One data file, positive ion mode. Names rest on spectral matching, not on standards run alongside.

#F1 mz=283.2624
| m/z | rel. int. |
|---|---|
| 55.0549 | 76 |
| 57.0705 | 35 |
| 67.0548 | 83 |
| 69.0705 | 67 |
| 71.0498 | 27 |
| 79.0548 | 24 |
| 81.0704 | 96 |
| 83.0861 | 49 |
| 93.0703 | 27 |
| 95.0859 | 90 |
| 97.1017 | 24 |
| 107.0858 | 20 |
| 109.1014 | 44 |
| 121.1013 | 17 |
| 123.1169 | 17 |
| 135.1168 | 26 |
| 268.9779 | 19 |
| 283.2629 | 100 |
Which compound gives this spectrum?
Main product ions: 95.0859 C7H11+, 83.0861 C6H11+, 81.0704 C6H9+, 69.0705 C5H9+, 67.0548 C5H7+, 55.0549 C4H7+. C18H35O2+; most likely C18H34O2 as [M+H]+. No structure assigned. Estimated probability 0.80. Retention time: 210 s.

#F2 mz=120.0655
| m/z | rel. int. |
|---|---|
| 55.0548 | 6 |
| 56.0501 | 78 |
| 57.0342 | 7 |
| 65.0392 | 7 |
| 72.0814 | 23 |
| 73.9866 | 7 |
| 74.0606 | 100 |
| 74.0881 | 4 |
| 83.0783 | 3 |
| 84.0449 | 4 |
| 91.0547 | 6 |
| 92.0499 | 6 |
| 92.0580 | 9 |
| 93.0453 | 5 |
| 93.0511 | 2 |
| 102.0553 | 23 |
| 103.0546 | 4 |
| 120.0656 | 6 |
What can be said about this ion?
Peaks explained: 74.0606 C3H8NO+, 56.0501 C3H6N+. C4H10NO3+; most likely C4H9NO3 as [M+H]+. No structure assigned. Estimated probability 0.96. Retention time: 198 s.

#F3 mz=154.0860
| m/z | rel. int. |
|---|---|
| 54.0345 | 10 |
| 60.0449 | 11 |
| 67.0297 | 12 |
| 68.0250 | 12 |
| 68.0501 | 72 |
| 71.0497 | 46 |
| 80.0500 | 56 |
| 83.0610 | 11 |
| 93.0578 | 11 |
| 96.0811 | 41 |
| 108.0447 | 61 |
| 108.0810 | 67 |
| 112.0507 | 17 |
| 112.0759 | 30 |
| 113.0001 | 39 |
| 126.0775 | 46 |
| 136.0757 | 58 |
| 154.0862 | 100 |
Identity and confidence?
Fragment formulas: 108.0810 C7H10N+, 108.0447 C6H6NO+, 68.0501 C4H6N+. Composition C8H12NO2+; not identified further. Estimated probability 1.00. Retention time: 202 s.
Chance of each structure for C8H11NO2 [M+H]+: 4-Deoxypyridoxine, Cc1ncc(CO)c(C)c1O: 24%; O=C1CC(O)C2=C1NCCC2 (in silico): 7%; none of these: 69%

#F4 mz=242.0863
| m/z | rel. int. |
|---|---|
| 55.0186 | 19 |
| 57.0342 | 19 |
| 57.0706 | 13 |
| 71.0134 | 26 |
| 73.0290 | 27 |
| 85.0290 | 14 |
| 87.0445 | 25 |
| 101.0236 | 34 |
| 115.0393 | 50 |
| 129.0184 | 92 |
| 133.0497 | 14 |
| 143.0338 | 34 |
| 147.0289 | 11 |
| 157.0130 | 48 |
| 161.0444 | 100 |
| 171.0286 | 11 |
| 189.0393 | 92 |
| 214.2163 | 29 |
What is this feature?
Assigned ions: 189.0393 C7H9O6+, 161.0444 C6H9O5+, 129.0184 C5H5O4+. C7H16NO8+; most likely C7H12O8 as [M+NH4]+. No structure assigned. Estimated probability 0.98. Retention time: 218 s.

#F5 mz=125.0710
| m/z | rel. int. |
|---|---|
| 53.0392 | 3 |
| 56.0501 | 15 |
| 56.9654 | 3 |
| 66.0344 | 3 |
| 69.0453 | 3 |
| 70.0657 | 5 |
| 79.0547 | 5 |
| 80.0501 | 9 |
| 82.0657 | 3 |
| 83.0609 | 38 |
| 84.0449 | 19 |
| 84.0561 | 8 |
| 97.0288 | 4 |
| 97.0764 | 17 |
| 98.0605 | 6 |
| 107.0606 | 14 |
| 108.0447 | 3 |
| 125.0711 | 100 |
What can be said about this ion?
Assigned ions: 97.0764 C5H9N2+, 84.0449 C4H6NO+, 83.0609 C4H7N2+. Composition C6H9N2O+; not identified further. Estimated probability 0.94. Retention time: 222 s.

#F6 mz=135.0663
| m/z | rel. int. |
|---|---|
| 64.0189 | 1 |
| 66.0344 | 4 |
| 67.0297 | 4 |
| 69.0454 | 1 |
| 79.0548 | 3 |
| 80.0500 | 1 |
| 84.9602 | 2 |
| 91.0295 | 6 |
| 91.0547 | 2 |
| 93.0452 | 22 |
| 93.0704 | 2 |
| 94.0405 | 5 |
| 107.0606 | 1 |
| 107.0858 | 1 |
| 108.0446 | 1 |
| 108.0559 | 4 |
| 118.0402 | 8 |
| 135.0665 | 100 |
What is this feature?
Peaks explained: 118.0402 C6H4N3+, 93.0452 C5H5N2+. Composition C6H7N4+; not identified further. Estimated probability 1.00. Retention time: 203 s.

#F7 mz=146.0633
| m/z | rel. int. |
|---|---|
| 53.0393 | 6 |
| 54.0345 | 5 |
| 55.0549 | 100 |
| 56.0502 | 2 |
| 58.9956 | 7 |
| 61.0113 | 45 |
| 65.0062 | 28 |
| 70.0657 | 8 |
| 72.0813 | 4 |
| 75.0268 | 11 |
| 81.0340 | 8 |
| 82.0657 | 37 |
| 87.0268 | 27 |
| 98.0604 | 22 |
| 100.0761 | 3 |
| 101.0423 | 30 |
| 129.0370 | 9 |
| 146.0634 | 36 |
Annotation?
Fragment formulas: 101.0423 C5H9S+, 82.0657 C5H8N+, 61.0113 C2H5S+, 55.0549 C4H7+. Composition C6H12NOS+; not identified further. Estimated probability 1.00. Retention time: 208 s.

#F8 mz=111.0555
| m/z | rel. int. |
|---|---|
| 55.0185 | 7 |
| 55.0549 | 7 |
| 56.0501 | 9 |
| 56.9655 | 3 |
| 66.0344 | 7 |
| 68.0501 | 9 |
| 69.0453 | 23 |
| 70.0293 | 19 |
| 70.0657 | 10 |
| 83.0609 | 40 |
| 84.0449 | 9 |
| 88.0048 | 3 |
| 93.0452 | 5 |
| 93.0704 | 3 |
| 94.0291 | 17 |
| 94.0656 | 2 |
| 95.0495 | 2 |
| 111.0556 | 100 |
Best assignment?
Main product ions: 83.0609 C4H7N2+, 70.0293 C3H4NO+, 69.0453 C3H5N2+. Composition C5H7N2O+; not identified further. Estimated probability 0.96. Retention time: 212 s.

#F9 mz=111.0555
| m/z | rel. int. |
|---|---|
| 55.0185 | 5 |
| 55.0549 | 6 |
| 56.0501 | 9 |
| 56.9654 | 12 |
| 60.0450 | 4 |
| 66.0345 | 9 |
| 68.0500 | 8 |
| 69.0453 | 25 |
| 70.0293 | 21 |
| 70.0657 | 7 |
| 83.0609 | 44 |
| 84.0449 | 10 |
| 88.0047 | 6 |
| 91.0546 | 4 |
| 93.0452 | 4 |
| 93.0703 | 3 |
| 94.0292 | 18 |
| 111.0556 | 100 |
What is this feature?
Main product ions: 94.0292 C5H4NO+, 84.0449 C4H6NO+, 83.0609 C4H7N2+, 70.0293 C3H4NO+, 69.0453 C3H5N2+, 66.0345 C4H4N+. Composition C5H7N2O+; not identified further. Estimated probability 0.96. Retention time: 225 s.

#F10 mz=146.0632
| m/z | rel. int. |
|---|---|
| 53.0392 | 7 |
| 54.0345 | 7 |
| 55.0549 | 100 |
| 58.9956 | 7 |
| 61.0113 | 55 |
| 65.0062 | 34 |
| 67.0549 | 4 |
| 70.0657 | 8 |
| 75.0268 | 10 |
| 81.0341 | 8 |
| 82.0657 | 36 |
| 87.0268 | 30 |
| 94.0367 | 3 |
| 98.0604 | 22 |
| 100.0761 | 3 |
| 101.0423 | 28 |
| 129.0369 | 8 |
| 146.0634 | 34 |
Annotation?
Main product ions: 61.0113 C2H5S+, 55.0549 C4H7+. Composition C6H12NOS+; not identified further. Estimated probability 1.00. Retention time: 219 s.

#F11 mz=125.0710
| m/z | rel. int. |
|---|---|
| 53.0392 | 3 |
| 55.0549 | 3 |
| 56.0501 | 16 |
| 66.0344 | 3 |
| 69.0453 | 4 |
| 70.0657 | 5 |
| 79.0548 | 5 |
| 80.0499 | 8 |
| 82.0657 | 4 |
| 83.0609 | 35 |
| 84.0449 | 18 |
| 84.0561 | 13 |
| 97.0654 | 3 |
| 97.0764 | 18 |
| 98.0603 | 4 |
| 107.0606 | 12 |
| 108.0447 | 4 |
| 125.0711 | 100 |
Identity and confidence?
Fragment formulas: 107.0606 C6H7N2+, 97.0764 C5H9N2+, 84.0449 C4H6NO+, 83.0609 C4H7N2+, 80.0499 C5H6N+, 56.0501 C3H6N+. Composition C6H9N2O+; not identified further. Estimated probability 0.94. Retention time: 210 s.

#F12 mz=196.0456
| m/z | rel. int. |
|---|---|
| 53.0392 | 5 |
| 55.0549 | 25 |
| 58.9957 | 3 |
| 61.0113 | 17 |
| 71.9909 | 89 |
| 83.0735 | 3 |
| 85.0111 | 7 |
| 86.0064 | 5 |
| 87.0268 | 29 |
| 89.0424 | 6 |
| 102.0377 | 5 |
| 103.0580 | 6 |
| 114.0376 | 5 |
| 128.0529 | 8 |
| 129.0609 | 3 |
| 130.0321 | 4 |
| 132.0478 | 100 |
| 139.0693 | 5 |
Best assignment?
Peaks explained: 132.0478 C5H10NOS+, 128.0529 C6H10NS+, 87.0268 C4H7S+, 71.9909 C2H2NS+, 61.0113 C2H5S+, 55.0549 C4H7+. C6H14NO2S2+; most likely C6H13NO2S2 as [M+H]+. No structure assigned. Estimated probability 0.99. Retention time: 206 s.

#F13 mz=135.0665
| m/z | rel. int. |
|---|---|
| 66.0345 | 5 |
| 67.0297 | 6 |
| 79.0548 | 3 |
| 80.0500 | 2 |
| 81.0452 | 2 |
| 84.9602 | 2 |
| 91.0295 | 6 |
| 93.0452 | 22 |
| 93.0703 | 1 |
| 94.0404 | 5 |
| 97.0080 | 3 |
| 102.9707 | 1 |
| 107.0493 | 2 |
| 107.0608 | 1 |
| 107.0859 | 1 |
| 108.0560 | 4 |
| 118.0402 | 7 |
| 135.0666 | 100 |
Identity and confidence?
Assigned ions: 118.0402 C6H4N3+, 93.0452 C5H5N2+, 91.0295 C5H3N2+. C6H7N4+; most likely C6H6N4 as [M+H]+. No structure assigned. Estimated probability 0.97. Retention time: 231 s.
Chance of each structure for C6H6N4 [M+H]+: 2-amino-4-methylpyrimidine-5-carbonitrile, Cc1nc(N)ncc1C#N: 18%; none of these: 82%

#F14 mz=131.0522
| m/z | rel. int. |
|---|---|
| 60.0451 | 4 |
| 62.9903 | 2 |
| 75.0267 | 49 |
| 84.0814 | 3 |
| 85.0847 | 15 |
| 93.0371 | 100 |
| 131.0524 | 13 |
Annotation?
Assigned ions: 93.0371 C3H9OS+, 75.0267 C3H7S+. Composition C6H11OS+; not identified further. Estimated probability 0.93. Retention time: 215 s.

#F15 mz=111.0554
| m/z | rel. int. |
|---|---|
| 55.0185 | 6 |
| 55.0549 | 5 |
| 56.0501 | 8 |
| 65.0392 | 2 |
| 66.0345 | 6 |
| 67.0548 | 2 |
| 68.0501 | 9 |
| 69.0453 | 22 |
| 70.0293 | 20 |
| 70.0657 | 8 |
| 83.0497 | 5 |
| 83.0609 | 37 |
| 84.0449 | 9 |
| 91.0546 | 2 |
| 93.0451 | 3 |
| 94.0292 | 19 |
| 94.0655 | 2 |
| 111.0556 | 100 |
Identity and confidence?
Main product ions: 94.0292 C5H4NO+, 83.0609 C4H7N2+, 70.0293 C3H4NO+, 69.0453 C3H5N2+. Composition C5H7N2O+; not identified further. Estimated probability 0.96. Retention time: 199 s.

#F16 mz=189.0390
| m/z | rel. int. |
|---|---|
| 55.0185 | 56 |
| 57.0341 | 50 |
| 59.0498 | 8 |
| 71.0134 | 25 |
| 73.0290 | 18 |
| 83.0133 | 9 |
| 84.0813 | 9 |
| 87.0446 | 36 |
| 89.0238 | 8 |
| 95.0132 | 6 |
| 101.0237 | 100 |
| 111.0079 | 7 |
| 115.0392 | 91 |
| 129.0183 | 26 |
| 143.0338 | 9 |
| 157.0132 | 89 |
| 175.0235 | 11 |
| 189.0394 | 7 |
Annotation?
Fragment formulas: 157.0132 C6H5O5+, 115.0392 C5H7O3+, 101.0237 C4H5O3+. Composition C7H9O6+; not identified further. Estimated probability 1.00. Retention time: 205 s.

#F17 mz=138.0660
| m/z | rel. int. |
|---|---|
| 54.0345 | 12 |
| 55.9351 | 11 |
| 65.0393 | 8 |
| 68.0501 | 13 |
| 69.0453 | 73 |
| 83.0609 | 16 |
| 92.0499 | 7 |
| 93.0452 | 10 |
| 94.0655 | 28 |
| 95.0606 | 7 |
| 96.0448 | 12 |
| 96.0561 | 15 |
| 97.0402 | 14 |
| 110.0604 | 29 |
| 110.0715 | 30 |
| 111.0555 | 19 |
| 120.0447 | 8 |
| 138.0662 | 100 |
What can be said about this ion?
Assigned ions: 111.0555 C5H7N2O+, 110.0715 C5H8N3+, 97.0402 C4H5N2O+, 96.0561 C4H6N3+, 83.0609 C4H7N2+, 69.0453 C3H5N2+. Composition C6H8N3O+; not identified further. Estimated probability 0.99. Retention time: 198 s.

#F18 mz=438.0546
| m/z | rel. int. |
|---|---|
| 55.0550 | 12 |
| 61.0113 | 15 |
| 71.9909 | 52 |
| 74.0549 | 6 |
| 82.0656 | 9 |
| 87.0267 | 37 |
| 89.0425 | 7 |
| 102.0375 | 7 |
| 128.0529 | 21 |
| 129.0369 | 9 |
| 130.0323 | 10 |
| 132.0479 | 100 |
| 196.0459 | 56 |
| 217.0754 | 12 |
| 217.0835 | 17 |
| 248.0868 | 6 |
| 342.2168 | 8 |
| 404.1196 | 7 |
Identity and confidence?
Peaks explained: 132.0479 C5H10NOS+, 128.0529 C6H10NS+, 87.0267 C4H7S+, 71.9909 C2H2NS+. [M+H]+ of C12H23NO10S3. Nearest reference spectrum Glucoraphanin, CS(=O)CCCCC(=NOS(=O)(=O)O)SC1OC(CO)C(O)C(O)C1O; the fit is partial, so an isomer is as likely. Retention time: 207 s.

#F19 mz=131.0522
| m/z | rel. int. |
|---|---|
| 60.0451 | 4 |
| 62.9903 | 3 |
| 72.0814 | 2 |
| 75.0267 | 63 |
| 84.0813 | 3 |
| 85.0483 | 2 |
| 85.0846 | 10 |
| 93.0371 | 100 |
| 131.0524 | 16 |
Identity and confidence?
Main product ions: 93.0371 C3H9OS+, 75.0267 C3H7S+. Composition C6H11OS+; not identified further. Estimated probability 0.93. Retention time: 203 s.

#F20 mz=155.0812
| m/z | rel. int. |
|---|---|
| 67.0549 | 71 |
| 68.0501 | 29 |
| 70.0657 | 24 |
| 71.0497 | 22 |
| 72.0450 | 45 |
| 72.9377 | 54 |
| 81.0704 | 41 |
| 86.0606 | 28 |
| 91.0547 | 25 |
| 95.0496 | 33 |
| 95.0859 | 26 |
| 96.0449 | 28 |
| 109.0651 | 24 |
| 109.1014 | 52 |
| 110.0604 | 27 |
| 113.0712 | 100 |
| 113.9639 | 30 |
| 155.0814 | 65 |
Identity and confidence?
Peaks explained: 113.0712 C5H9N2O+, 67.0549 C5H7+. Composition C7H11N2O2+; not identified further. Estimated probability 0.99. Retention time: 205 s.

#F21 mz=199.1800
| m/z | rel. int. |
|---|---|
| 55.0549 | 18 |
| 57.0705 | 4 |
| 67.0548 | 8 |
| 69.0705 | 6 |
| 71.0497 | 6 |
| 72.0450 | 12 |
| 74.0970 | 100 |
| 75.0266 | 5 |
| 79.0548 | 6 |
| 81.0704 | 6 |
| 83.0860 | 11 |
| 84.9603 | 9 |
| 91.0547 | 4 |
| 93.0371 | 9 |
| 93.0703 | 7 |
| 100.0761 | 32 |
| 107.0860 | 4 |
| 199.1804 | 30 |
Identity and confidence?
Fragment formulas: 100.0761 C5H10NO+, 74.0970 C4H12N+, 55.0549 C4H7+. C11H23N2O+; most likely C11H22N2O as [M+H]+. No structure assigned. Estimated probability 0.95. Retention time: 203 s.
Chance of each structure for C11H22N2O [M+H]+: 3-cyclohexyl-1,1-diethylurea, CCN(CC)C(=O)NC1CCCCC1: 22%; 3-(cyclopentylmethyl)-1,1-diethylurea, CCN(CC)C(=O)NCC1CCCC1: 4%; none of these: 74%

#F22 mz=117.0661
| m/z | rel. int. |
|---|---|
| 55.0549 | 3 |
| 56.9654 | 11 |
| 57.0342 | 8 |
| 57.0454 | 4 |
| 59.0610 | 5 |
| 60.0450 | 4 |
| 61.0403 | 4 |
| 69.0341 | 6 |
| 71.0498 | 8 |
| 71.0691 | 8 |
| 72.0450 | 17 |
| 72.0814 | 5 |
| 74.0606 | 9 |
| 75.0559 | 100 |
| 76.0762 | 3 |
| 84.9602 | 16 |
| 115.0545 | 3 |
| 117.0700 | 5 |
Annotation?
Fragment formulas: 75.0559 C2H7N2O+, 74.0606 C3H8NO+, 72.0450 C3H6NO+, 59.0610 C2H7N2+, 57.0342 C3H5O+. C4H9N2O2+; most likely C4H8N2O2 as [M+H]+. No structure assigned. Estimated probability 0.96. Retention time: 219 s.
Chance of each structure for C4H8N2O2 [M+H]+: CC(=O)NNC(C)=O: 20%; N-Acetylglycinamide, CC(=O)NCC(N)=O: 11%; N-(formamidomethyl)acetamide, CC(=O)NCNC=O: 5%; none of these: 64%

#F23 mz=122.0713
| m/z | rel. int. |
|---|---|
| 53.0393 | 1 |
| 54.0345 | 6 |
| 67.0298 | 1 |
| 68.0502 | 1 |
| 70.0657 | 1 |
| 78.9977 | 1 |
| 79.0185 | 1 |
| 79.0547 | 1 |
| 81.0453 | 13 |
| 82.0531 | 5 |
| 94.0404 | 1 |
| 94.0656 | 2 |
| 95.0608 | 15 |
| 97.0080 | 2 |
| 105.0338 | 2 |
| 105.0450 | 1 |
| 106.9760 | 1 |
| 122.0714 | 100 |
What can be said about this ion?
Fragments: 105.0450 C6H5N2+, 95.0608 C5H7N2+, 81.0453 C4H5N2+, 54.0345 C3H4N+. Composition C6H8N3+; not identified further. Estimated probability 1.00. Retention time: 209 s.

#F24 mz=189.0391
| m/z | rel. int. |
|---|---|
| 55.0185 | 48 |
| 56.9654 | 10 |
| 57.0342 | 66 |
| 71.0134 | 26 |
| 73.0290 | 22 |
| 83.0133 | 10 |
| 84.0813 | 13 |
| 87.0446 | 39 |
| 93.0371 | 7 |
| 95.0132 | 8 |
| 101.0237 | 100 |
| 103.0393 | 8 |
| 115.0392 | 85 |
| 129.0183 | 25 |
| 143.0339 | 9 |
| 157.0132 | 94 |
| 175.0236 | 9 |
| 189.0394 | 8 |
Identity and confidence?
Fragment formulas: 157.0132 C6H5O5+, 115.0392 C5H7O3+, 101.0237 C4H5O3+, 87.0446 C4H7O2+, 57.0342 C3H5O+, 55.0185 C3H3O+. Level 4: C7H9O6+. Retention time: 216 s.

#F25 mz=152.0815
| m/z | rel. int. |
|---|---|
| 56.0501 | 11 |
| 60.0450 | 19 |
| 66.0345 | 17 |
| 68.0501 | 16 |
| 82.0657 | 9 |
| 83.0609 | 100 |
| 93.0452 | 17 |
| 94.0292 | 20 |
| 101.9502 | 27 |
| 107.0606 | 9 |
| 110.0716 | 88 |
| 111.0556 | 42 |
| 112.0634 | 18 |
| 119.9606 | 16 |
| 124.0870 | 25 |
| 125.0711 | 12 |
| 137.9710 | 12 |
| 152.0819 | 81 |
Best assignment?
Fragment formulas: 111.0556 C5H7N2O+, 110.0716 C5H8N3+, 83.0609 C4H7N2+. Composition C7H10N3O+; not identified further. Estimated probability 0.99. Retention time: 207 s.

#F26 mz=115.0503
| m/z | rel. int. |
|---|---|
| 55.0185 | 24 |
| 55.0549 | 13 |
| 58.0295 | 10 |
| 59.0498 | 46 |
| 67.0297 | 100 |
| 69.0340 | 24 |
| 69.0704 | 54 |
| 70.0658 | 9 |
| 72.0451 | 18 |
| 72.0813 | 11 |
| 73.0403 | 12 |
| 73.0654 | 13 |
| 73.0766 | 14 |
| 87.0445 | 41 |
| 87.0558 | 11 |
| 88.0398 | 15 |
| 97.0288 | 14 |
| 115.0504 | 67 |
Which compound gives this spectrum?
Fragments: 67.0297 C3H3N2+, 59.0498 C3H7O+. C4H7N2O2+; most likely C4H6N2O2 as [M+H]+. No structure assigned. Estimated probability 0.94. Retention time: 200 s.

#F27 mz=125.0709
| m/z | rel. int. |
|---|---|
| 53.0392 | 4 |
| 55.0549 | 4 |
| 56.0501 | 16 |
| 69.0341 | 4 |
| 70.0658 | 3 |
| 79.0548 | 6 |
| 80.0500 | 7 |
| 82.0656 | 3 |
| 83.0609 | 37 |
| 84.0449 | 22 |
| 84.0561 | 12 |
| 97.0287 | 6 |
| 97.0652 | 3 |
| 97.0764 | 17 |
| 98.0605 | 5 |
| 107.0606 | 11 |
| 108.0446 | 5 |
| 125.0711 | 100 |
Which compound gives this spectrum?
Main product ions: 97.0764 C5H9N2+, 84.0449 C4H6NO+, 83.0609 C4H7N2+, 56.0501 C3H6N+. Composition C6H9N2O+; not identified further. Estimated probability 0.94. Retention time: 199 s.

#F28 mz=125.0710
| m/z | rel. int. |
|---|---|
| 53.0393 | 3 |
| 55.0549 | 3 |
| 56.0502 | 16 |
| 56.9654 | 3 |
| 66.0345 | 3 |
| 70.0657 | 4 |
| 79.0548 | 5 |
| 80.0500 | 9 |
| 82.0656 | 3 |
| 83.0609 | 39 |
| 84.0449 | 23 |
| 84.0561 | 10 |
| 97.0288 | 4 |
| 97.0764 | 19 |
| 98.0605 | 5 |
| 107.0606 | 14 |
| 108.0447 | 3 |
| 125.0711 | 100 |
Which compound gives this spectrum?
Main product ions: 97.0764 C5H9N2+, 84.0449 C4H6NO+, 83.0609 C4H7N2+. Composition C6H9N2O+; not identified further. Estimated probability 0.94. Retention time: 233 s.

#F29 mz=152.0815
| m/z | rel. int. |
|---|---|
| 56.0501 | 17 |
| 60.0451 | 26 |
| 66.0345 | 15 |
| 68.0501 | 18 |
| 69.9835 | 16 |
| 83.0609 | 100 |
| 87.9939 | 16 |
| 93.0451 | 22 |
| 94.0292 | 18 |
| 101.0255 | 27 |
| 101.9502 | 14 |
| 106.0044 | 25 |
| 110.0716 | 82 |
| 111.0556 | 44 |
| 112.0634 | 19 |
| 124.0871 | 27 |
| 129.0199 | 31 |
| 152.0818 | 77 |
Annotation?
Fragment formulas: 124.0871 C6H10N3+, 111.0556 C5H7N2O+, 110.0716 C5H8N3+, 83.0609 C4H7N2+. Best ion formula, uncertain: C7H10N3O+. Estimated probability 0.56. Retention time: 218 s.

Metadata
Organism or sample type: Arabidopsis thaliana
MS platform: Q Exactive
Preparation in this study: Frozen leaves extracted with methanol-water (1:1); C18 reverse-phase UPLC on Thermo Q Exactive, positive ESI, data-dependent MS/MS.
Genotype: wild type (Col)
Treatment: wounding
Setting: ambient light
Extract: methanol-water (1:1)
Material: leaves
Method: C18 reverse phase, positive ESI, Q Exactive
Time: 0 h after wounding
Data set: Athaliana WT mutant 0-6h positive mode
